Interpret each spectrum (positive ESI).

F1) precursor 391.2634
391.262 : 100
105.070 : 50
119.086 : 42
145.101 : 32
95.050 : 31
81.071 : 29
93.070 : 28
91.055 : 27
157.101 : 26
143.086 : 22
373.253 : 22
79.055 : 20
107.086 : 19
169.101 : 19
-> Tentative composition C27H35O2+. (p = 0.81). Collision energy 27.5.
Peak formulas, by exact mass: 79.055 = C6H7+; 81.071 = C6H9+; 91.055 = C7H7+; 93.070 = C7H9+; 95.050 = C6H7O+; 105.070 = C8H9+; 107.086 = C8H11+; 119.086 = C9H11+; 143.086 = C11H11+; 145.101 = C11H13+; 157.101 = C12H13+; 169.101 = C13H13+; 373.253 = C27H33O+ loss of H2O; 391.262 = C27H35O2+ precursor

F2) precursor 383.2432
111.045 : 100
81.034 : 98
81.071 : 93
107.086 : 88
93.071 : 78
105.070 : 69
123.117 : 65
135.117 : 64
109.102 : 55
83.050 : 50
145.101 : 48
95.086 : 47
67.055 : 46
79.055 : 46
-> Ion formula C21H35O6+; adduct and structure open. (p = 0.90). Collision energy 27.5.
Peak formulas, by exact mass: 67.055 = C5H7+; 79.055 = C6H7+; 81.034 = C5H5O+; 81.071 = C6H9+; 83.050 = C5H7O+; 93.071 = C7H9+; 95.086 = C7H11+; 105.070 = C8H9+; 107.086 = C8H11+; 109.102 = C8H13+; 111.045 = C6H7O2+; 123.117 = C9H15+; 135.117 = C10H15+; 145.101 = C11H13+

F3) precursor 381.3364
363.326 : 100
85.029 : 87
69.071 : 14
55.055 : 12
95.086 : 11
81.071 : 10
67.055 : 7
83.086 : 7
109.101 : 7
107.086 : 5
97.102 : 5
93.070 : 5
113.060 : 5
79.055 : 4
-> Tentative composition C24H45O3+. (p = 0.79). Collision energy 27.5.
Peak formulas, by exact mass: 55.055 = C4H7+; 67.055 = C5H7+; 69.071 = C5H9+; 79.055 = C6H7+; 81.071 = C6H9+; 83.086 = C6H11+; 85.029 = C4H5O2+; 93.070 = C7H9+; 95.086 = C7H11+; 97.102 = C7H13+; 107.086 = C8H11+; 109.101 = C8H13+; 113.060 = C6H9O2+; 363.326 = C24H43O2+ loss of H2O

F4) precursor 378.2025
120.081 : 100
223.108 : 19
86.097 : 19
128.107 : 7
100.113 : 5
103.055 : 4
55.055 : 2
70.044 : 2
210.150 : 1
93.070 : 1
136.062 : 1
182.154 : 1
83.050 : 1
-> Likely formula C19H27N3O5 ([M+H]+, ion C19H28N3O5+). (p = 1.00). Collision energy 27.5.
Peak formulas, by exact mass: 86.097 = C5H12N+; 100.113 = C6H14N+; 120.081 = C8H10N+; 128.107 = C7H14NO+; 223.108 = C11H15N2O3+ loss of C8H13NO2
Ranked candidates for C19H27N3O5 [M+H]+: CC(=O)NC(CC(C)C)C(=O)NC(Cc1ccccc1)C(=O)NCC(=O)O (9%); CCC(C)C(NC(C)=O)C(=O)NC(Cc1ccccc1)C(=O)NCC(=O)O (in silico) (3%); none of these (88%)

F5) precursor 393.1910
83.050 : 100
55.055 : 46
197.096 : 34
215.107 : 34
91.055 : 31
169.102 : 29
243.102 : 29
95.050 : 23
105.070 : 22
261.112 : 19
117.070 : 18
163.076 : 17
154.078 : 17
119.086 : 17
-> Likely formula C21H28O7 ([M+H]+, ion C21H29O7+). (p = 0.98). Collision energy 27.5.
Peak formulas, by exact mass: 55.055 = C4H7+; 83.050 = C5H7O+; 91.055 = C7H7+; 95.050 = C6H7O+; 105.070 = C8H9+; 117.070 = C9H9+; 119.086 = C9H11+; 154.078 = C12H10+•; 163.076 = C10H11O2+; 169.102 = C13H13+; 197.096 = C14H13O+ loss of C7H16O6; 215.107 = C14H15O2+ loss of C7H14O5; 243.102 = C15H15O3+ loss of C6H14O4; 261.112 = C15H17O4+ loss of C6H12O3

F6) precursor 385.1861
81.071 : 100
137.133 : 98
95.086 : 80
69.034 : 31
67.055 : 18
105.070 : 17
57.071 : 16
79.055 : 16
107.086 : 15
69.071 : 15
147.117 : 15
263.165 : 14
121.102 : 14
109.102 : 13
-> Ion formula C19H29O8+; adduct and structure open. (p = 0.98). Collision energy 27.5.
Peak formulas, by exact mass: 57.071 = C4H9+; 67.055 = C5H7+; 69.034 = C4H5O+; 69.071 = C5H9+; 79.055 = C6H7+; 81.071 = C6H9+; 95.086 = C7H11+; 105.070 = C8H9+; 107.086 = C8H11+; 109.102 = C8H13+; 121.102 = C9H13+; 137.133 = C10H17+; 147.117 = C11H15+; 263.165 = C16H23O3+ loss of C3H6O5

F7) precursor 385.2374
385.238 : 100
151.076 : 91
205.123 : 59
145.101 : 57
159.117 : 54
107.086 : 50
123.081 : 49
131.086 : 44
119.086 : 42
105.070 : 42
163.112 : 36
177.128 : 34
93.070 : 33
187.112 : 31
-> Ion formula C24H33O4+; adduct and structure open. (p = 1.00). Collision energy 27.5.
Peak formulas, by exact mass: 93.070 = C7H9+; 105.070 = C8H9+; 107.086 = C8H11+; 119.086 = C9H11+; 123.081 = C8H11O+; 131.086 = C10H11+; 145.101 = C11H13+; 151.076 = C9H11O2+; 159.117 = C12H15+; 163.112 = C11H15O+; 177.128 = C12H17O+; 187.112 = C13H15O+ loss of C11H18O3; 205.123 = C13H17O2+ loss of C11H16O2; 385.238 = C24H33O4+ precursor

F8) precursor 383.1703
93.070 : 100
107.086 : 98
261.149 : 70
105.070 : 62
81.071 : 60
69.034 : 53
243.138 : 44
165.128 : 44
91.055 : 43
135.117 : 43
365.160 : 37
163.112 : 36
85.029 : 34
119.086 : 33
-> Ion formula C19H27O8+; adduct and structure open. (p = 0.93). Collision energy 27.5.
Peak formulas, by exact mass: 69.034 = C4H5O+; 81.071 = C6H9+; 85.029 = C4H5O2+; 91.055 = C7H7+; 93.070 = C7H9+; 105.070 = C8H9+; 107.086 = C8H11+; 119.086 = C9H11+; 135.117 = C10H15+; 163.112 = C11H15O+; 165.128 = C11H17O+; 243.138 = C16H19O2+ loss of C3H8O6; 261.149 = C16H21O3+ loss of C3H6O5; 365.160 = C19H25O7+ loss of H2O

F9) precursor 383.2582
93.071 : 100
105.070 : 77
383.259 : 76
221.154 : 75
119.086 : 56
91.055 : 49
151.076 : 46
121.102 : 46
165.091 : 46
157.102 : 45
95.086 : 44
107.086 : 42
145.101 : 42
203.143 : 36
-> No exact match. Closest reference: 5-[2-(furan-3-yl)ethyl]-8-hydroxy-5,6,8a-trimethyl-3,4,4a,6,7,8-hexahydronaphthalene-1-carboxylic acid, CC1CC(O)C2(C)C(C(=O)O)=CCCC2C1(C)CCc1ccoc1 ([M+H-H2O]+ 315.1955), shifted by +68.0626 (+C5H8). 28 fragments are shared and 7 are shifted. Ion formula C25H35O3+. The formula is firmer than the structure. Collision energy 27.5.
Peak formulas, by exact mass: 91.055 = C7H7+; 93.071 = C7H9+; 95.086 = C7H11+; 105.070 = C8H9+; 107.086 = C8H11+; 119.086 = C9H11+; 121.102 = C9H13+; 145.101 = C11H13+; 157.102 = C12H13+; 203.143 = C14H19O+ loss of C11H16O2; 383.259 = C25H35O3+ precursor

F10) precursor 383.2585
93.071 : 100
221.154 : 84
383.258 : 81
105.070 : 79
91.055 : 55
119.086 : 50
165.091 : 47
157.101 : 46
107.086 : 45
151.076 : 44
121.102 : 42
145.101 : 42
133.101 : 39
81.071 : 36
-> Level 3: related to the [M+H-H2O]+ ion of 5-[2-(furan-3-yl)ethyl]-8-hydroxy-5,6,8a-trimethyl-3,4,4a,6,7,8-hexahydronaphthalene-1-carboxylic acid, CC1CC(O)C2(C)C(C(=O)O)=CCCC2C1(C)CCc1ccoc1, with +C5H8 (+68.0626 Da). 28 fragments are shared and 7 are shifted. Ion formula C25H35O3+. Treat the relationship as a lead only. Collision energy 27.5.
Peak formulas, by exact mass: 81.071 = C6H9+; 91.055 = C7H7+; 93.071 = C7H9+; 105.070 = C8H9+; 107.086 = C8H11+; 119.086 = C9H11+; 121.102 = C9H13+; 133.101 = C10H13+; 145.101 = C11H13+; 157.101 = C12H13+; 383.258 = C25H35O3+ precursor

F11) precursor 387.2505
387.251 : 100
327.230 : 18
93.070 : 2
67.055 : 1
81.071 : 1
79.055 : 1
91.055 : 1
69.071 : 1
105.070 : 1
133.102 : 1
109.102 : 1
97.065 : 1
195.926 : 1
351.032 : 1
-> Likely formula C22H36O4 ([M+Na]+, ion C22H36NaO4+). (p = 0.95). Collision energy 27.5.
Peak formulas, by exact mass: 67.055 = C5H7+; 69.071 = C5H9+; 79.055 = C6H7+; 81.071 = C6H9+; 91.055 = C7H7+; 93.070 = C7H9+; 105.070 = C8H9+; 133.102 = C10H13+; 327.230 = C20H32NaO2+ loss of C2H4O2; 387.251 = C22H36NaO4+ precursor

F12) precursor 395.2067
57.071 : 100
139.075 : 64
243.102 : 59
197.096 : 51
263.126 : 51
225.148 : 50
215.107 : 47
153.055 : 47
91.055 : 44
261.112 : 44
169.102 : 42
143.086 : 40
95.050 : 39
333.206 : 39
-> Likely formula C21H30O7 ([M+H]+, ion C21H31O7+). (p = 0.92). Collision energy 27.5.
Peak formulas, by exact mass: 57.071 = C4H9+; 91.055 = C7H7+; 95.050 = C6H7O+; 139.075 = C8H11O2+; 143.086 = C11H11+; 153.055 = C8H9O3+; 169.102 = C13H13+; 197.096 = C14H13O+ loss of C7H18O6; 215.107 = C14H15O2+ loss of C7H16O5; 225.148 = C13H21O3+ loss of C8H10O4; 261.112 = C15H17O4+ loss of C6H14O3

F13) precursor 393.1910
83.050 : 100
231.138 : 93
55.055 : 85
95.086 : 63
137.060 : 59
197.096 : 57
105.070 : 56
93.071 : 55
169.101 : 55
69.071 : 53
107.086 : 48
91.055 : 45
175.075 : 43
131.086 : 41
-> Ion formula C21H29O7+; adduct and structure open. (p = 0.98). Collision energy 27.5.
Peak formulas, by exact mass: 55.055 = C4H7+; 69.071 = C5H9+; 83.050 = C5H7O+; 91.055 = C7H7+; 93.071 = C7H9+; 95.086 = C7H11+; 105.070 = C8H9+; 107.086 = C8H11+; 131.086 = C10H11+; 137.060 = C8H9O2+; 169.101 = C13H13+; 175.075 = C11H11O2+; 197.096 = C14H13O+ loss of C7H16O6; 231.138 = C15H19O2+ loss of C6H10O5

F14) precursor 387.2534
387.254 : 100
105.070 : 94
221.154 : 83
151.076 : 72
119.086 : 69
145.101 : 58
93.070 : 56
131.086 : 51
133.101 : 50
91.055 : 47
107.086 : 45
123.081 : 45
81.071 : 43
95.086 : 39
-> Ion formula C24H35O4+; adduct and structure open. (p = 1.00). Collision energy 27.5.
Peak formulas, by exact mass: 81.071 = C6H9+; 91.055 = C7H7+; 93.070 = C7H9+; 95.086 = C7H11+; 105.070 = C8H9+; 107.086 = C8H11+; 119.086 = C9H11+; 123.081 = C8H11O+; 131.086 = C10H11+; 133.101 = C10H13+; 145.101 = C11H13+; 151.076 = C9H11O2+; 221.154 = C14H21O2+ loss of C10H14O2; 387.254 = C24H35O4+ precursor

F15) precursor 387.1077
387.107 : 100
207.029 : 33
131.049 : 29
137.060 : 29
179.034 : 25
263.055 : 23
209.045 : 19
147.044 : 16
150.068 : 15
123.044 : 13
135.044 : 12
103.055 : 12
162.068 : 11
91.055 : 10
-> [M+H]+ of C20H18O8. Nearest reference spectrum Cleomiscosin A, COc1cc(C2Oc3c(OC)cc4ccc(=O)oc4c3OC2CO)ccc1O; the fit is partial, so an isomer is as likely. Collision energy 27.5.
Peak formulas, by exact mass: 91.055 = C7H7+; 103.055 = C8H7+; 123.044 = C7H7O2+; 131.049 = C9H7O+; 135.044 = C8H7O2+; 137.060 = C8H9O2+; 147.044 = C9H7O2+; 150.068 = C9H10O2+•; 162.068 = C10H10O2+•; 179.034 = C9H7O4+; 207.029 = C10H7O5+ loss of C10H12O3; 209.045 = C10H9O5+ loss of C10H10O3; 263.055 = C13H11O6+ loss of C7H8O2; 387.107 = C20H19O8+ precursor

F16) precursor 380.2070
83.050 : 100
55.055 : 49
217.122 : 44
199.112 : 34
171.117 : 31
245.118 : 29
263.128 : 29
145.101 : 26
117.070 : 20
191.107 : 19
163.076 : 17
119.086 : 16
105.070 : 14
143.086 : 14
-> Likely formula C20H26O6 ([M+NH4]+, ion C20H30NO6+). Likely class: Prenol lipids. (p = 0.99). Collision energy 27.5.
Peak formulas, by exact mass: 55.055 = C4H7+; 83.050 = C5H7O+; 105.070 = C8H9+; 117.070 = C9H9+; 119.086 = C9H11+; 143.086 = C11H11+; 145.101 = C11H13+; 163.076 = C10H11O2+; 171.117 = C13H15+; 191.107 = C12H15O2+ loss of C8H15NO4; 199.112 = C14H15O+ loss of C6H15NO5; 217.122 = C14H17O2+ loss of C6H13NO4; 245.118 = C15H17O3+ loss of C5H13NO3; 263.128 = C15H19O4+ loss of C5H11NO2

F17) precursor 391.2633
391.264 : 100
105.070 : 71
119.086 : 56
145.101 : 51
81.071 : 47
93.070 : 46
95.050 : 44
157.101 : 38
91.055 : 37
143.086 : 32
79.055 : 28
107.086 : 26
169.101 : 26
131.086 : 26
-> Tentative composition C27H35O2+. (p = 0.81). Collision energy 27.5.
Peak formulas, by exact mass: 79.055 = C6H7+; 81.071 = C6H9+; 91.055 = C7H7+; 93.070 = C7H9+; 95.050 = C6H7O+; 105.070 = C8H9+; 107.086 = C8H11+; 119.086 = C9H11+; 131.086 = C10H11+; 143.086 = C11H11+; 145.101 = C11H13+; 157.101 = C12H13+; 169.101 = C13H13+; 391.264 = C27H35O2+ precursor

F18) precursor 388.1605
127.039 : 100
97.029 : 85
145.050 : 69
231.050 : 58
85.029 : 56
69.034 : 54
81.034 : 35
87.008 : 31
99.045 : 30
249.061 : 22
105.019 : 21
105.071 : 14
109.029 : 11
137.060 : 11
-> Likely formula C17H22O9 ([M+NH4]+, ion C17H26NO9+). (p = 0.98). Collision energy 27.5.
Peak formulas, by exact mass: 69.034 = C4H5O+; 81.034 = C5H5O+; 85.029 = C4H5O2+; 87.008 = C3H3O3+; 97.029 = C5H5O2+; 99.045 = C5H7O2+; 105.019 = C3H5O4+; 105.071 = C8H9+; 109.029 = C6H5O2+; 127.039 = C6H7O3+; 137.060 = C8H9O2+; 145.050 = C6H9O4+; 231.050 = C9H11O7+ loss of C8H15NO2; 249.061 = C9H13O8+ loss of C8H13NO
Ranked candidates for C17H22O9 [M+NH4]+: O=C(O)CC(=O)OCC1OC(OCCc2ccccc2)C(O)C(O)C1O (in silico) (19%); none of these (81%)

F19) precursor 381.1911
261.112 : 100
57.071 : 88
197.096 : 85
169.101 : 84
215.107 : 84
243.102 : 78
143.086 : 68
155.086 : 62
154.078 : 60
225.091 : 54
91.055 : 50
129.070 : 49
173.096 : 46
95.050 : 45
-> Likely formula C20H28O7 ([M+H]+, ion C20H29O7+). (p = 0.99). Collision energy 27.5.
Peak formulas, by exact mass: 57.071 = C4H9+; 91.055 = C7H7+; 95.050 = C6H7O+; 129.070 = C10H9+; 143.086 = C11H11+; 154.078 = C12H10+•; 155.086 = C12H11+; 169.101 = C13H13+; 173.096 = C12H13O+; 197.096 = C14H13O+ loss of C6H16O6; 215.107 = C14H15O2+ loss of C6H14O5; 261.112 = C15H17O4+ loss of C5H12O3

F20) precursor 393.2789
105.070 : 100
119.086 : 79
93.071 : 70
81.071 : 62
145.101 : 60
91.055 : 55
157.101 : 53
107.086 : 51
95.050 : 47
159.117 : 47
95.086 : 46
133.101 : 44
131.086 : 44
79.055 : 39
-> Ion formula C27H37O2+; adduct and structure open. (p = 0.90). Collision energy 27.5.
Peak formulas, by exact mass: 79.055 = C6H7+; 81.071 = C6H9+; 91.055 = C7H7+; 93.071 = C7H9+; 95.050 = C6H7O+; 95.086 = C7H11+; 105.070 = C8H9+; 107.086 = C8H11+; 119.086 = C9H11+; 131.086 = C10H11+; 133.101 = C10H13+; 145.101 = C11H13+; 157.101 = C12H13+; 159.117 = C12H15+

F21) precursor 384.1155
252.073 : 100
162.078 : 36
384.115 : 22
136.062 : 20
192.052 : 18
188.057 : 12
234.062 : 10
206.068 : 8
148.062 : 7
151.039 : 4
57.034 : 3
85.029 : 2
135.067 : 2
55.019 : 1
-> S-N6-succinyladenosine, C14H17N5O8, [M+H]+, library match (level 2). SMILES OC1C(CO)OC(n2cnc3c(NC(CC(=O)O)C(=O)O)ncnc32)C1O. Collision energy 27.5.
Peak formulas, by exact mass: 85.029 = C4H5O2+; 135.067 = C6H7N4+; 136.062 = C5H6N5+ protonated adenine; 148.062 = C6H6N5+; 162.078 = C7H8N5+; 188.057 = C8H6N5O+ loss of C6H12O7; 206.068 = C8H8N5O2+ loss of C6H10O6; 252.073 = C9H10N5O4+ loss of C5H8O4; 384.115 = C14H18N5O8+ precursor

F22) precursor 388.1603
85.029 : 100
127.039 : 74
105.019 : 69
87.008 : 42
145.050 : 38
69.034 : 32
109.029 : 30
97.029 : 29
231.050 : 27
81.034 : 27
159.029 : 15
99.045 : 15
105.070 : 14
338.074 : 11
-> Likely formula C17H22O9 ([M+NH4]+, ion C17H26NO9+). (p = 0.99). Collision energy 27.5.
Peak formulas, by exact mass: 69.034 = C4H5O+; 81.034 = C5H5O+; 85.029 = C4H5O2+; 87.008 = C3H3O3+; 97.029 = C5H5O2+; 99.045 = C5H7O2+; 105.019 = C3H5O4+; 105.070 = C8H9+; 109.029 = C6H5O2+; 127.039 = C6H7O3+; 145.050 = C6H9O4+; 159.029 = C6H7O5+; 231.050 = C9H11O7+ loss of C8H15NO2
Ranked candidates for C17H22O9 [M+NH4]+: O=C(O)CC(=O)OCC1OC(OCCc2ccccc2)C(O)C(O)C1O (in silico) (15%); none of these (85%)

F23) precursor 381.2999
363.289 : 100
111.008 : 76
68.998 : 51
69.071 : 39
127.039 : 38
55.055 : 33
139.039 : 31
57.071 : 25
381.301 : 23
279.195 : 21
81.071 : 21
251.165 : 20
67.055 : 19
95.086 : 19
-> Likely formula C23H40O4 ([M+H]+, ion C23H41O4+). (p = 0.95). Collision energy 27.5.
Peak formulas, by exact mass: 55.055 = C4H7+; 57.071 = C4H9+; 67.055 = C5H7+; 68.998 = C3HO2+; 69.071 = C5H9+; 81.071 = C6H9+; 95.086 = C7H11+; 111.008 = C5H3O3+; 127.039 = C6H7O3+; 139.039 = C7H7O3+; 251.165 = C15H23O3+ loss of C8H18O; 363.289 = C23H39O3+ loss of H2O; 381.301 = C23H41O4+ precursor
Ranked candidates for C23H40O4 [M+H]+: CCCCCCCCCCCCCCCCC(O)Cc1cc(O)cc(=O)o1 (in silico) (9%); O=c1cc(O)cc(CCCCCCCCCCCCCCCCCCO)o1 (in silico) (7%); none of these (84%)

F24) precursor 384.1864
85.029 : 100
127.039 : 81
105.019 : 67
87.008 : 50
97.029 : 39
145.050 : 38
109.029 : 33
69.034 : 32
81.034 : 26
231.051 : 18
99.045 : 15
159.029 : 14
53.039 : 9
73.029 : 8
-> Likely formula C15H26O10 ([M+NH4]+, ion C15H30NO10+). (p = 0.98). Collision energy 27.5.
Peak formulas, by exact mass: 53.039 = C4H5+; 69.034 = C4H5O+; 73.029 = C3H5O2+; 81.034 = C5H5O+; 85.029 = C4H5O2+; 87.008 = C3H3O3+; 97.029 = C5H5O2+; 99.045 = C5H7O2+; 105.019 = C3H5O4+; 109.029 = C6H5O2+; 127.039 = C6H7O3+; 145.050 = C6H9O4+; 159.029 = C6H7O5+
Ranked candidates for C15H26O10 [M+NH4]+: CCCCOCCOC1OC(COC(=O)CC(=O)O)C(O)C(O)C1O (in silico) (19%); none of these (81%)

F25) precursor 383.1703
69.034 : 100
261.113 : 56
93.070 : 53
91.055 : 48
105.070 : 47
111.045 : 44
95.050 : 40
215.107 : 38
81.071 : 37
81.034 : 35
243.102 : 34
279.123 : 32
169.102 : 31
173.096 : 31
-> Likely formula C19H26O8 ([M+H]+, ion C19H27O8+). (p = 0.98). Collision energy 27.5.
Peak formulas, by exact mass: 69.034 = C4H5O+; 81.034 = C5H5O+; 81.071 = C6H9+; 91.055 = C7H7+; 93.070 = C7H9+; 95.050 = C6H7O+; 105.070 = C8H9+; 111.045 = C6H7O2+; 169.102 = C13H13+; 173.096 = C12H13O+; 215.107 = C14H15O2+ loss of C5H12O6; 261.113 = C15H17O4+ loss of C4H10O4; 279.123 = C15H19O5+ loss of C4H8O3

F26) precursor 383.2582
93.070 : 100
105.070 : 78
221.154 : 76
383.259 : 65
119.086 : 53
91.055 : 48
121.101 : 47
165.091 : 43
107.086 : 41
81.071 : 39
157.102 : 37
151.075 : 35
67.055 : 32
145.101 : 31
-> Ion formula C25H35O3+; adduct and structure open. Likely class: Prenol lipids. (p = 1.00). Collision energy 27.5.
Peak formulas, by exact mass: 67.055 = C5H7+; 81.071 = C6H9+; 91.055 = C7H7+; 93.070 = C7H9+; 105.070 = C8H9+; 107.086 = C8H11+; 119.086 = C9H11+; 121.101 = C9H13+; 145.101 = C11H13+; 151.075 = C9H11O2+; 157.102 = C12H13+; 165.091 = C10H13O2+; 221.154 = C14H21O2+ loss of C11H14O; 383.259 = C25H35O3+ precursor

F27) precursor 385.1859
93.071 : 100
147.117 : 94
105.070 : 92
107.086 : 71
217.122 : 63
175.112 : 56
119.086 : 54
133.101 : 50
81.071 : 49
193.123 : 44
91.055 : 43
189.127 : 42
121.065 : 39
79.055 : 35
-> Likely formula C19H28O8 ([M+H]+, ion C19H29O8+). (p = 0.77). Collision energy 27.5.
Peak formulas, by exact mass: 79.055 = C6H7+; 81.071 = C6H9+; 91.055 = C7H7+; 93.071 = C7H9+; 105.070 = C8H9+; 107.086 = C8H11+; 119.086 = C9H11+; 121.065 = C8H9O+; 133.101 = C10H13+; 147.117 = C11H15+; 175.112 = C12H15O+; 189.127 = C13H17O+ loss of C6H12O7; 193.123 = C12H17O2+ loss of C7H12O6; 217.122 = C14H17O2+ loss of C5H12O6
Ranked candidates for C19H28O8 [M+H]+: Artesunate, CC1CCC2C(C)C(OC(=O)CCC(=O)O)OC3OC4(C)CCC1C32OO4 (17%); CC1C(OC(=O)CCC(=O)O)OC2OC3(C)CCC4(OO3)C(C)CCC1C24 (4%); CC1CCC2C(C)C(C(=O)OCCC(=O)O)OC3OC4(C)CCC1C32OO4 (3%); none of these (76%)

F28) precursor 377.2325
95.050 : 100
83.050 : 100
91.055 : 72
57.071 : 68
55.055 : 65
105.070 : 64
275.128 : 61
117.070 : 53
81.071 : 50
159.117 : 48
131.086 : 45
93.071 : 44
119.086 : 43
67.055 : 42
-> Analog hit: 4-acetyloxy-8-(3-oxo-2-pent-2-enylcyclopenten-1-yl)octanoic acid | CCC=CCC1=C(CCCCC(CCC(=O)O)OC(C)=O)CCC1=O | [M+H]+ | delta +26.0157 | +C2H2. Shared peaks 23, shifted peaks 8. Formula C22H32O5, [M+H]+. Treat the relationship as a lead only. Collision energy 27.5.
Peak formulas, by exact mass: 55.055 = C4H7+; 67.055 = C5H7+; 81.071 = C6H9+; 83.050 = C5H7O+; 91.055 = C7H7+; 93.071 = C7H9+; 95.050 = C6H7O+; 105.070 = C8H9+; 117.070 = C9H9+; 119.086 = C9H11+; 131.086 = C10H11+; 159.117 = C12H15+

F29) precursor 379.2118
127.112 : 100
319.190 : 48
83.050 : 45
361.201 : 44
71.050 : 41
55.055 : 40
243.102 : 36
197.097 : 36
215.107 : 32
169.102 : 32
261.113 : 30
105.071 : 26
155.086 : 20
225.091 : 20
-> Likely formula C21H30O6 ([M+H]+, ion C21H31O6+). (p = 0.82). Collision energy 27.5.
Peak formulas, by exact mass: 55.055 = C4H7+; 71.050 = C4H7O+; 83.050 = C5H7O+; 105.071 = C8H9+; 127.112 = C8H15O+; 155.086 = C12H11+; 169.102 = C13H13+; 197.097 = C14H13O+ loss of C7H18O5; 215.107 = C14H15O2+ loss of C7H16O4; 261.113 = C15H17O4+ loss of C6H14O2; 319.190 = C19H27O4+ loss of C2H4O2; 361.201 = C21H29O5+ loss of H2O

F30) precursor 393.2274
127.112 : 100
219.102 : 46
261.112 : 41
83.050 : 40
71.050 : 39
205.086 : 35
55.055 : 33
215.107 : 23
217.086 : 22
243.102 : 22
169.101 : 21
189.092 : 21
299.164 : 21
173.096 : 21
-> Ion formula C22H33O6+; adduct and structure open. (p = 0.99). Collision energy 27.5.
Peak formulas, by exact mass: 55.055 = C4H7+; 71.050 = C4H7O+; 83.050 = C5H7O+; 127.112 = C8H15O+; 169.101 = C13H13+; 173.096 = C12H13O+; 189.092 = C12H13O2+; 205.086 = C12H13O3+ loss of C10H20O3; 215.107 = C14H15O2+ loss of C8H18O4; 217.086 = C13H13O3+ loss of C9H20O3; 219.102 = C13H15O3+ loss of C9H18O3; 261.112 = C15H17O4+ loss of C7H16O2; 299.164 = C19H23O3+ loss of C3H10O3

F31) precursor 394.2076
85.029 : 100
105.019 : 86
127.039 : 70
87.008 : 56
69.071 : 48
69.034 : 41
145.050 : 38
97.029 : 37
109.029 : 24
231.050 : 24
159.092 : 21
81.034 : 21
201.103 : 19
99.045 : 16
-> Likely formula C17H28O9 ([M+NH4]+, ion C17H32NO9+). (p = 0.97). Collision energy 27.5.
Peak formulas, by exact mass: 69.034 = C4H5O+; 69.071 = C5H9+; 81.034 = C5H5O+; 85.029 = C4H5O2+; 87.008 = C3H3O3+; 97.029 = C5H5O2+; 99.045 = C5H7O2+; 105.019 = C3H5O4+; 109.029 = C6H5O2+; 127.039 = C6H7O3+; 145.050 = C6H9O4+
Ranked candidates for C17H28O9 [M+NH4]+: C=CCCCCCCOC1OC(COC(=O)CC(=O)O)C(O)C(O)C1O (in silico) (14%); none of these (86%)

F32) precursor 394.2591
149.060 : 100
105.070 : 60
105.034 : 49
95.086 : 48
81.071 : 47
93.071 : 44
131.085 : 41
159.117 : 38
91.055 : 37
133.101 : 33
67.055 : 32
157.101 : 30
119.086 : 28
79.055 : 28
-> Likely formula C22H32O5 ([M+NH4]+, ion C22H36NO5+). (p = 0.72). Collision energy 27.5.
Peak formulas, by exact mass: 67.055 = C5H7+; 79.055 = C6H7+; 81.071 = C6H9+; 91.055 = C7H7+; 93.071 = C7H9+; 95.086 = C7H11+; 105.034 = C7H5O+; 105.070 = C8H9+; 119.086 = C9H11+; 131.085 = C10H11+; 133.101 = C10H13+; 149.060 = C9H9O2+; 157.101 = C12H13+; 159.117 = C12H15+

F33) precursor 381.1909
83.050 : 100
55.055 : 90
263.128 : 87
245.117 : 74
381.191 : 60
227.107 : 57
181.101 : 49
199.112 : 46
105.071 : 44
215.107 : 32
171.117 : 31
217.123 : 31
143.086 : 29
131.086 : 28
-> Likely formula C20H28O7 ([M+H]+, ion C20H29O7+). (p = 0.96). Collision energy 27.5.
Peak formulas, by exact mass: 55.055 = C4H7+; 83.050 = C5H7O+; 105.071 = C8H9+; 131.086 = C10H11+; 143.086 = C11H11+; 171.117 = C13H15+; 181.101 = C14H13+; 199.112 = C14H15O+ loss of C6H14O6; 215.107 = C14H15O2+ loss of C6H14O5; 217.123 = C14H17O2+ loss of C6H12O5; 245.117 = C15H17O3+ loss of C5H12O4; 263.128 = C15H19O4+ loss of C5H10O3; 381.191 = C20H29O7+ precursor

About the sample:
Study organism: Helianthus annuus
Acquired on: Q Exactive
Dataset: Reference metabolome of Helianthus annuus, several tissues, redundant spectra removed
